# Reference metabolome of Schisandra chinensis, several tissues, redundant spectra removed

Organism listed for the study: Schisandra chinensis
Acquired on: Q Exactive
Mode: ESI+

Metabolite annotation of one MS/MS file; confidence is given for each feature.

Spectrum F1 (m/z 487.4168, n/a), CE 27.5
95.086 999 C7H11+
107.086 560 C8H11+
81.071 553 C6H9+
109.102 465 C8H13+
121.101 448 C9H13+
93.070 410 C7H9+
69.071 346 C5H9+
119.086 338 C9H11+
123.117 301 C9H15+
67.055 286 C5H7+
133.101 277 C10H13+
135.117 231 C10H15+
105.070 215 C8H9+
79.055 211 C6H7+
55.055 186 C4H7+
147.117 167 C11H15+
99.081 155 C6H11O+
91.055 151 C7H7+
149.132 149 C11H17+
83.086 148 C6H11+
145.101 136 C11H13+
175.148 122 C13H19+
113.096 112 C7H13O+
175.112 109 C12H15O+
161.133 99 C12H17+
159.117 93 C12H15+
131.086 90 C10H11+
163.148 85 C12H19+
163.112 84 C11H15O+
137.133 77 C10H17+
195.138 77 C12H19O2+
135.080 76 C9H11O+
57.071 74 C4H9+
69.005 71
263.201 69 C17H27O2+
249.221 66
What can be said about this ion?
Ion formula C32H55O3+; adduct and structure open. (p = 0.96)

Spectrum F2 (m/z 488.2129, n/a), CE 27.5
127.039 999 C6H7O3+
145.050 652 C6H9O4+
85.029 649 C4H5O2+
103.039 632 C4H7O3+
97.029 479 C5H5O2+
99.045 468 C5H7O2+
163.060 277 C6H11O5+
109.029 249 C6H5O2+
81.034 199 C5H5O+
69.034 136 C4H5O+
159.117 115 C12H15+
53.039 70 C4H5+
271.082 69 C12H15O7+
73.029 66 C3H5O2+
165.091 57 C10H13O2+
71.050 55 C4H7O+
187.060 43 C8H11O5+
289.092 41 C12H17O8+
81.071 34
119.086 30
57.034 29
95.086 28
128.043 27
137.060 27
83.050 26
61.029 25
115.039 25
131.086 22
55.019 21
169.051 21
95.050 20
105.070 20
What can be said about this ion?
Ion C22H34NO11+, likely [M+NH4]+ of C22H30O11; structure open. Likely class: Saccharolipids. (p = 0.97).
Structure candidates for C22H30O11 [M+NH4]+, most likely first: C=CCc1ccc(OC2OC(COC(=O)CC(C)(O)CC(=O)O)C(O)C(O)C2O)c(OC)c1 (in silico), p=15%; not listed, p=85%

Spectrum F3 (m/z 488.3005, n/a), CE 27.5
367.263 999 C25H35O2+
385.273 482 C25H37O3+
95.086 430 C7H11+
227.179 426 C17H23+
107.086 388 C8H11+
105.070 366 C8H9+
119.086 303 C9H11+
145.101 295 C11H13+
435.253 291 C28H35O4+ loss of 2 H2O + NH3
93.070 290 C7H9+
157.102 252 C12H13+
81.071 235 C6H9+
409.275 225 C27H37O3+ loss of CH5NO3
171.117 219 C13H15+
121.102 218 C9H13+
187.149 207 C14H19+
133.101 191 C10H13+
159.117 179 C12H15+
147.117 174 C11H15+
131.086 173 C10H11+
67.055 166 C5H7+
173.133 166 C13H17+
91.055 157 C7H7+
143.085 147 C11H11+
79.055 139 C6H7+
161.133 137 C12H17+
109.102 129 C8H13+
185.133 126 C14H17+
427.284 124 C27H39O4+ loss of CH3NO2
453.264 123 C28H37O5+ loss of H2O + NH3
95.050 116 C6H7O+
55.055 114 C4H7+
123.081 106 C8H11O+
135.117 106 C10H15+
161.097 105 C11H13O+
417.241 105
Which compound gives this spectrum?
Ion formula C28H42NO6+; adduct and structure open. (p = 0.99)

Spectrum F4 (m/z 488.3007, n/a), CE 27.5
409.274 999 C27H37O3+ loss of CH5NO3
95.086 674 C7H11+
145.101 542 C11H13+
119.086 539 C9H11+
157.101 476 C12H13+
105.070 470 C8H9+
367.263 455 C25H35O2+
159.117 422 C12H15+
93.070 406 C7H9+
143.086 400 C11H11+
171.117 391 C13H15+
133.101 364 C10H13+
107.086 337 C8H11+
69.071 317 C5H9+
131.086 314 C10H11+
227.179 285 C17H23+
91.055 284 C7H7+
173.132 277 C13H17+
67.055 272 C5H7+
269.190 262 C19H25O+
369.242 257 C24H33O3+
185.132 255 C14H17+
81.071 253 C6H9+
391.263 253 C27H35O2+ loss of CH7NO4
121.101 251 C9H13+
55.055 233 C4H7+
83.050 229 C5H7O+
187.148 225 C14H19+
147.117 215 C11H15+
109.102 208 C8H13+
123.081 208 C8H11O+
169.101 202 C13H13+
161.096 200 C11H13O+
161.133 195 C12H17+
241.195 193 C18H25+
183.117 182 C14H15+
Identity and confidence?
Ion formula C28H42NO6+; adduct and structure open. (p = 0.99)

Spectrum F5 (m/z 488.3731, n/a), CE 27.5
95.086 999 C7H11+
107.086 748 C8H11+
161.132 713 C12H17+
121.101 687 C9H13+
109.101 686 C8H13+
81.070 644 C6H9+
93.071 564 C7H9+
119.086 541 C9H11+
235.170 539 C15H23O2+
133.101 503 C10H13+
471.349 430
105.070 418 C8H9+
135.117 364 C10H15+
67.055 360 C5H7+
123.117 345 C9H15+
147.117 323 C11H15+
453.337 308 C30H45O3+ loss of H2O + NH3
435.326 288 C30H43O2+ loss of 2 H2O + NH3
159.117 256 C12H15+
145.101 242 C11H13+
221.153 233
79.055 227 C6H7+
149.133 199 C11H17+
247.170 180 C16H23O2+
69.071 175 C5H9+
175.148 167 C13H19+
249.185 164 C16H25O2+
217.159 163 C15H21O+
425.339 163
189.164 160 C14H21+
454.336 159
55.055 158 C4H7+
343.264 157 C23H35O2+
123.080 134 C8H11O+
131.086 132 C10H11+
175.112 130 C12H15O+
Best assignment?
Ion C30H50NO4+, likely [M+NH4]+ of C30H46O4; structure open. (p = 0.96)

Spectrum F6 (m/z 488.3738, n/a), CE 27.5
95.086 999 C7H11+
105.070 842 C8H9+
107.086 840 C8H11+
81.071 823 C6H9+
79.055 709 C6H7+
109.102 642 C8H13+
145.102 584 C11H13+
119.086 577 C9H11+
67.055 538 C5H7+
93.071 415 C7H9+
320.012 386
51.938 328
56.896 309
Best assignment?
Ion formula C30H50NO4+; adduct and structure open. (p = 1.00)

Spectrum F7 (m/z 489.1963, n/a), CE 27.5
137.096 999 C9H13O+
165.091 925 C10H13O2+
109.102 475 C8H13+
67.055 240 C5H7+
489.196 138 C22H33O12+ (precursor)
69.034 118 C4H5O+
81.071 115 C6H9+
201.112 103 C10H17O4+
127.039 93 C6H7O3+
327.144 84 C16H23O7+
95.086 81 C7H11+
309.134 81 C16H21O6+
183.102 78 C10H15O3+
97.029 76 C5H5O2+
81.034 73 C5H5O+
85.029 69 C4H5O2+
155.107 61 C9H15O2+
95.050 48 C6H7O+
109.029 46 C6H5O2+
138.100 42
119.086 39
93.070 37
166.095 34
79.055 31
107.086 30
99.045 28
109.065 28
55.055 27
91.055 27
53.039 23
What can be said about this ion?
Ion formula C22H33O12+; adduct and structure open. (p = 0.93)

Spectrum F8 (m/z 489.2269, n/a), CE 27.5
489.227 999 C30H33O6+ (precursor)
349.216 900 C24H29O2+
155.086 205 C12H11+
471.216 161 C30H31O5+ loss of H2O
207.117 140 C16H15+
169.101 136 C13H13+
267.139 126 C18H19O2+
91.055 99 C7H7+
105.070 97 C8H9+
255.139 96 C17H19O2+
350.220 95
143.086 91 C11H11+
157.101 88 C12H13+
443.222 88 C29H31O4+ loss of CH2O2
221.133 87 C17H17+
171.117 85 C13H15+
209.132 83 C16H17+
156.094 80
289.195 75 C22H25+
93.071 74 C7H9+
113.024 72 C5H5O3+
179.086 72 C14H11+
181.101 71 C14H13+
193.101 71 C15H13+
337.180 71 C22H25O3+
219.117 70 C17H15+
95.086 68 C7H11+
205.101 66 C16H13+
67.055 65 C5H7+
129.070 63 C10H9+
249.163 63 C19H21+
119.086 62 C9H11+
131.086 62 C10H11+
259.148 62 C20H19+
145.101 61 C11H13+
319.169 61 C22H23O2+
Annotation?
Best ion formula, uncertain: C30H33O6+. (p = 0.84)

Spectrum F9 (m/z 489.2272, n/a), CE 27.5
489.227 999 C30H33O6+ (precursor)
471.217 418 C30H31O5+ loss of H2O
443.222 177 C29H31O4+ loss of CH2O2
453.206 153 C30H29O4+ loss of 2 H2O
91.055 114 C7H7+
425.212 108 C29H29O3+ loss of CH2O2 + H2O
147.081 103 C10H11O+
159.080 94 C11H11O+
207.117 93 C16H15+
193.102 89 C15H13+
461.231 86
261.128 84 C19H17O+
93.070 81 C7H9+
105.070 78 C8H9+
197.096 78 C14H13O+
67.055 76 C5H7+
179.085 75 C14H11+
155.085 73 C12H11+
195.117 69 C15H15+
429.207 69 C28H29O4+ loss of C2H4O2
189.091 68 C12H13O2+
175.075 65 C11H11O2+
235.112 65 C17H15O+
169.101 64 C13H13+
119.086 62 C9H11+
121.065 61 C8H9O+
445.240 61
95.050 60 C6H7O+
209.133 58 C16H17+
129.070 55 C10H9+
143.086 55 C11H11+
192.093 55 C15H12+•
194.109 55 C15H14+•
81.071 54 C6H9+
247.112 54 C18H15O+
221.096 53 C16H13O+
Which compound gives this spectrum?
Best ion formula, uncertain: C30H33O6+. (p = 0.88)

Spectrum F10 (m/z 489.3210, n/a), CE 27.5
165.091 999 C10H13O2+
95.086 181 C7H11+
137.096 144 C9H13O+
109.102 108 C8H13+
67.055 79 C5H7+
81.071 59 C6H9+
141.091 48 C8H13O2+
119.086 45 C9H11+
205.122 44 C13H17O2+
93.070 41 C7H9+
151.075 40 C9H11O2+
123.081 39
149.096 38
166.094 35
187.097 34
203.107 30
85.065 26
55.055 25
122.073 25
91.055 24
105.070 24
107.086 24
121.102 24
113.060 23
Best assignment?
Ion formula C29H45O6+; adduct and structure open. (p = 0.99)

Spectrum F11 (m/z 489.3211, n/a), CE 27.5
165.091 999 C10H13O2+
177.091 866 C11H13O2+
191.107 503 C12H15O2+
205.122 482 C13H17O2+
151.075 404 C9H11O2+
203.107 320 C13H15O2+
81.071 245 C6H9+
95.086 213 C7H11+
109.102 186 C8H13+
231.138 175 C15H19O2+
189.091 161 C12H13O2+
93.070 158 C7H9+
137.096 145 C9H13O+
471.315 135
107.086 122 C8H11+
149.096 121 C10H13O+
67.055 113 C5H7+
217.122 107 C14H17O2+
105.070 106 C8H9+
91.055 104 C7H7+
119.086 101 C9H11+
135.081 94 C9H11O+
123.117 88 C9H15+
79.055 87 C6H7+
131.086 79 C10H11+
111.044 75 C6H7O2+
161.096 75 C11H13O+
121.102 72 C9H13+
69.071 71 C5H9+
137.060 67 C8H9O2+
175.076 64 C11H11O2+
199.112 64 C14H15O+
317.212 64 C20H29O3+
123.081 62 C8H11O+
159.081 62 C11H11O+
443.318 60 C28H43O4+ loss of CH2O2
What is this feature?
Ion formula C29H45O6+; adduct and structure open. (p = 0.99)

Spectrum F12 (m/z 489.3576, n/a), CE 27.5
105.034 999 C7H5O+
95.086 167 C7H11+
95.050 100 C6H7O+
121.101 99 C9H13+
161.133 98 C12H17+
107.086 95 C8H11+
81.071 89 C6H9+
109.102 85 C8H13+
105.070 81 C8H9+
93.070 78 C7H9+
53.039 76 C4H5+
147.117 75 C11H15+
133.101 74 C10H13+
119.086 66 C9H11+
401.306 53 C26H41O3+ loss of C4H8O2
135.117 52 C10H15+
67.055 51 C5H7+
123.117 51 C9H15+
235.170 41 C15H23O2+
425.342 40 C29H45O2+ loss of CH2O2 + H2O
91.055 39
435.325 39
453.338 36
159.117 35
145.101 32
79.055 31
55.055 28
69.071 28
175.148 27
173.133 26
106.037 25
149.133 25
189.164 25
131.086 24
203.107 24
187.149 23
What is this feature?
Ion formula C30H49O5+; adduct and structure open. (p = 1.00)

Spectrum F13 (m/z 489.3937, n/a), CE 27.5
95.086 999 C7H11+
109.102 457 C8H13+
81.071 403 C6H9+
123.117 364 C9H15+
107.086 291 C8H11+
67.055 223 C5H7+
69.071 217 C5H9+
121.101 216 C9H13+
93.070 211 C7H9+
119.086 199 C9H11+
99.081 193 C6H11O+
133.101 177 C10H13+
177.127 153 C12H17O+
237.221 152 C16H29O+
135.117 139 C10H15+
149.132 137 C11H17+
113.096 131 C7H13O+
55.055 128 C4H7+
159.117 124 C12H15+
105.070 123 C8H9+
83.086 112 C6H11+
147.117 111 C11H15+
79.055 104 C6H7+
137.132 103 C10H17+
173.133 96 C13H17+
109.065 93 C7H9O+
161.132 92 C12H17+
163.148 86 C12H19+
439.359 73 C30H47O2+ loss of CH6O2
145.102 71 C11H13+
97.102 64 C7H13+
91.055 60 C7H7+
57.071 58 C4H9+
221.154 57 C14H21O2+
175.149 54 C13H19+
207.138 51 C13H19O2+
Which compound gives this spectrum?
Ion formula C31H53O4+; adduct and structure open. (p = 0.97)

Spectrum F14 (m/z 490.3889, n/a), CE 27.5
445.331 999 C28H45O4+ loss of C2H7N
167.070 904 C9H11O3+
427.320 400 C28H43O3+ loss of C2H9NO
151.075 275 C9H11O2+
95.086 273 C7H11+
189.091 201 C12H13O2+
81.071 200 C6H9+
109.102 179 C8H13+
67.055 141 C5H7+
55.055 129 C4H7+
69.071 128 C5H9+
203.106 116
137.060 105 C8H9O2+
207.102 97 C12H15O3+
123.117 94 C9H15+
165.055 91 C9H9O3+
71.050 87 C4H7O+
83.086 84 C6H11+
446.334 82
107.086 73 C8H11+
165.091 69 C10H13O2+
105.034 67 C7H5O+
93.071 63 C7H9+
135.118 62 C10H15+
137.133 59 C10H17+
217.123 59 C14H17O2+
91.055 55 C7H7+
409.309 54
193.086 53 C11H13O3+
121.102 52 C9H13+
149.060 49 C9H9O2+
119.085 48 C9H11+
79.055 44 C6H7+
105.070 43 C8H9+
145.102 43 C11H13+
179.107 42 C11H15O2+
Annotation?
Ion C30H52NO4+, likely [M+NH4]+ of C30H48O4; structure open. (p = 0.93)

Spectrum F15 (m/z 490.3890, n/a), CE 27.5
167.070 999 C9H11O3+
445.331 601 C28H45O4+ loss of C2H7N
81.071 576 C6H9+
95.086 408 C7H11+
151.075 390 C9H11O2+
67.055 251 C5H7+
109.102 247 C8H13+
105.034 194 C7H5O+
69.071 188 C5H9+
427.322 178 C28H43O3+ loss of C2H9NO
93.070 170 C7H9+
55.055 164 C4H7+
123.117 154 C9H15+
107.086 148 C8H11+
79.055 130 C6H7+
57.071 121 C4H9+
165.055 111 C9H9O3+
165.091 109 C10H13O2+
137.060 108 C8H9O2+
83.086 100 C6H11+
189.091 92 C12H13O2+
207.101 89 C12H15O3+
135.117 87 C10H15+
203.108 80 C13H15O2+
97.102 79 C7H13+
133.101 71 C10H13+
161.060 64 C10H9O2+
105.070 62 C8H9+
91.055 61 C7H7+
177.091 59 C11H13O2+
179.071 59 C10H11O3+
121.101 58 C9H13+
139.075 55 C8H11O2+
175.076 55 C11H11O2+
145.102 54 C11H13+
119.086 53 C9H11+
Which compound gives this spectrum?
Ion C30H52NO4+, likely [M+NH4]+ of C30H48O4; structure open. (p = 0.92)

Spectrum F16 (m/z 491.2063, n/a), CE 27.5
105.034 999 C7H5O+
95.050 79 C6H7O+
491.205 73 C29H31O7+ (precursor)
53.039 59 C4H5+
106.037 23
What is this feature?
Precursor ion composition C29H31O7+; no structure assigned.

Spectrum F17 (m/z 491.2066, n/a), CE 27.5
137.060 999 C8H9O2+
161.060 500 C10H9O2+
277.086 452 C18H13O3+
151.075 436 C9H11O2+
491.205 418 C29H31O7+ (precursor)
309.112 283 C19H17O4+
175.076 225 C11H11O2+
195.102 200 C11H15O3+
177.091 157 C11H13O2+
249.091 148 C17H13O2+
297.113 147 C18H17O4+
459.180 147 C28H27O6+ loss of CH4O
189.091 145 C12H13O2+
163.075 133 C10H11O2+
91.055 120 C7H7+
234.068 120 C16H10O2+•
311.129 99 C19H19O4+
262.063 98
447.180 97 C27H27O6+ loss of C2H4O
135.044 92 C8H7O2+
146.036 84
122.037 83
105.070 81 C8H9+
123.044 81 C7H7O2+
131.049 78 C9H7O+
265.086 77 C17H13O3+
295.096 77
103.055 73 C8H7+
235.075 68 C16H11O2+
129.070 67 C10H9+
115.054 61 C9H7+
473.196 60 C29H29O6+ loss of H2O
149.060 59 C9H9O2+
253.086 59 C16H13O3+
296.103 58
79.055 57 C6H7+
Identity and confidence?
Ion formula C29H31O7+; adduct and structure open. (p = 0.99)

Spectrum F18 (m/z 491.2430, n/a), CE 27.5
473.232 999 C30H33O5+ loss of H2O
491.244 673 C30H35O6+ (precursor)
455.222 369 C30H31O4+ loss of 2 H2O
445.238 323 C29H33O4+ loss of CH2O2
105.070 303 C8H9+
203.107 288 C13H15O2+
93.070 269 C7H9+
91.055 243 C7H7+
161.096 243 C11H13O+
427.226 218 C29H31O3+ loss of CH2O2 + H2O
95.086 179 C7H11+
121.065 179 C8H9O+
157.101 172 C12H13+
119.086 169 C9H11+
185.096 168 C13H13O+
133.101 154 C10H13+
189.091 154 C12H13O2+
143.086 151 C11H11+
201.091 144 C13H13O2+
95.050 142 C6H7O+
67.055 134 C5H7+
199.075 131 C13H11O2+
155.086 122 C12H11+
211.076 122 C14H11O2+
223.112 122 C16H15O+
159.081 121 C11H11O+
145.101 120 C11H13+
173.096 119 C12H13O+
241.122 118 C16H17O2+
131.086 117 C10H11+
237.127 117 C17H17O+
128.062 115 C10H8+•
171.080 115 C12H11O+
147.080 113 C10H11O+
175.112 113 C12H15O+
142.078 111 C11H10+•
What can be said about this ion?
Ion formula C30H35O6+; adduct and structure open. (p = 0.99)
